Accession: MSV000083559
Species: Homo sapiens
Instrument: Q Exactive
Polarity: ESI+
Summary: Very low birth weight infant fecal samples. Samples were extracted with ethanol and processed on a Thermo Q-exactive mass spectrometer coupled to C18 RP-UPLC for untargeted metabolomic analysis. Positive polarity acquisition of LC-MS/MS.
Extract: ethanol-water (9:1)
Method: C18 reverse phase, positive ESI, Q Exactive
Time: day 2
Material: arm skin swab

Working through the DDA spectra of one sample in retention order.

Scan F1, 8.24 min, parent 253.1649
50-100%: 83.0494 [C5H7O+]
20-50%: 59.0496 [C3H7O+] 71.0495 [C4H7O+] 87.0443 [C4H7O2+] 101.0599 [C5H9O2+]
5-20%: 57.0704 [C4H9+] 81.0702 [C6H9+] 84.9598 90.9767 99.0443 [C5H7O2+] 127.0756 [C7H11O2+] 141.0910 [C8H13O2+] 141.9979 145.0869 159.1016 [C8H15O3+ loss of C3H10O3] 200.9192 229.9297 253.1637 [C11H25O6+ precursor]
0-5%: 57.0341 [C3H5O+] 69.0342 [C4H5O+] 129.0912 [C7H13O2+] 228.9168
Annotation: Ion C11H25O6+, likely [M+H]+ of C11H24O6; structure open. (p = 0.90).
Ranked candidates for C11H24O6 [M+H]+: CC(O)COCC(CO)(CO)COCC(C)O (in silico), p=0.15; none of these, p=0.85

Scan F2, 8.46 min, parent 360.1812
50-100%: 163.0755 [C10H11O2+] 177.0885
20-50%: 105.0337 [C7H5O+] 129.0183 [C5H5O4+] 185.0809 [C9H13O4+]
5-20%: 149.0599 [C9H9O2+] 164.0794 207.0999 232.9290 318.9994
0-5%: 61.9885 106.0366
Annotation: Ion C20H26NO5+, likely [M+NH4]+ of C20H22O5; structure open. Likely class: Benzene and substituted derivatives. (p = 0.91).
Ranked candidates for C20H22O5 [M+NH4]+: Di(propylene glycol) dibenzoate, CC(COCC(C)OC(=O)c1ccccc1)OC(=O)c1ccccc1, p=0.30; 2-(2-benzoyloxypropoxy)propyl benzoate, CC(COC(=O)c1ccccc1)OCC(C)OC(=O)c1ccccc1, p=0.14; 3-(3-benzoyloxypropoxy)propyl benzoate, O=C(OCCCOCCCOC(=O)c1ccccc1)c1ccccc1, p=0.08; 2-(1-benzoyloxypropan-2-yloxy)propyl benzoate, CC(COC(=O)c1ccccc1)OC(C)COC(=O)c1ccccc1, p=0.07; none of these, p=0.41

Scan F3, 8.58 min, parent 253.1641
50-100%: 83.0494 [C5H7O+]
20-50%: 59.0496 [C3H7O+] 71.0495 [C4H7O+] 87.0444 [C4H7O2+] 101.0600 [C5H9O2+] 159.1021 [C8H15O3+ loss of C3H10O3]
5-20%: 55.0547 [C4H7+] 57.0341 [C3H5O+] 57.0706 [C4H9+] 84.9598 85.0650 [C5H9O+] 90.9765 95.0854 [C7H11+] 99.0441 [C5H7O2+] 119.0706 [C5H11O3+] 253.1625 [C11H25O6+ precursor]
0-5%: 69.0340 [C4H5O+] 81.0698 [C6H9+] 84.0525 89.0598 [C4H9O2+] 129.0914 [C7H13O2+] 197.1182
Annotation: Ion C11H25O6+, likely [M+H]+ of C11H24O6; structure open. (p = 0.91).
Ranked candidates for C11H24O6 [M+H]+: CC(O)COCC(CO)(CO)COCC(C)O (in silico), p=0.15; none of these, p=0.85

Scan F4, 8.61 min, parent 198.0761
50-100%: 140.0708 [C7H10NO2+ loss of C2H2O2]
20-50%: 74.0968
5-20%: 81.0700 [C6H9+] 95.0494 [C6H7O+] 100.0757 [C5H10NO+ loss of C4H2O3] 107.0854 [C8H11+ loss of CHNO4] 122.0601 [C7H8NO+ loss of C2H4O3] 123.0441 [C7H7O2+ loss of C2H5NO2] 125.0025 140.0470 141.0740 150.0550 [C8H8NO2+ loss of CH4O2] 151.0396 [C8H7O3+ loss of CH5NO] 158.0030 174.9853 181.0864 198.0757 [C9H12NO4+ precursor]
0-5%: 83.0859 95.0855 109.0644 179.0531 179.1063
Annotation: Ion C9H12NO4+, likely [M+H]+ of C9H11NO4; structure open. (p = 0.80)

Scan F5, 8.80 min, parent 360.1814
50-100%: 129.0187 [C5H5O4+] 163.0757 [C10H11O2+]
20-50%: 105.0339 [C7H5O+] 177.0884 185.0807 [C9H13O4+]
5-20%: 91.9284 149.0603 [C9H9O2+] 164.0791 226.9853 232.9292 250.9381 289.0077 299.0630 356.4350
0-5%: 67.8941 162.0843
Annotation: Ion C20H26NO5+, likely [M+NH4]+ of C20H22O5; structure open. (p = 0.90).
Ranked candidates for C20H22O5 [M+NH4]+: Di(propylene glycol) dibenzoate, CC(COCC(C)OC(=O)c1ccccc1)OC(=O)c1ccccc1, p=0.30; 2-(2-benzoyloxypropoxy)propyl benzoate, CC(COC(=O)c1ccccc1)OCC(C)OC(=O)c1ccccc1, p=0.14; 3-(3-benzoyloxypropoxy)propyl benzoate, O=C(OCCCOCCCOC(=O)c1ccccc1)c1ccccc1, p=0.08; 2-(1-benzoyloxypropan-2-yloxy)propyl benzoate, CC(COC(=O)c1ccccc1)OC(C)COC(=O)c1ccccc1, p=0.07; none of these, p=0.41
